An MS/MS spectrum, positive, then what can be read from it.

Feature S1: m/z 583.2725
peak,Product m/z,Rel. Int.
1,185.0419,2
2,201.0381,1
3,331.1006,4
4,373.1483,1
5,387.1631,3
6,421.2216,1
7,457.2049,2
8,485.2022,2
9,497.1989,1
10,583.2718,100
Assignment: Ion C27H44NaO12+, likely [M+Na]+ of C27H44O12; structure open. Energy setting: 27.5.
Annotated peaks: 583.2718 C27H44NaO12+ (precursor); 497.1989 C22H34NaO11+; 485.2022 C23H33O11+; 457.2049 C20H34NaO10+; 387.1631 C16H28NaO9+; 373.1483 C15H26NaO9+; 331.1006 C12H20NaO9+; 201.0381 C6H10NaO6+; 185.0419 C6H10NaO5+

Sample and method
Study organism: Sagittaria trifolia
Instrument: Q Exactive
Project: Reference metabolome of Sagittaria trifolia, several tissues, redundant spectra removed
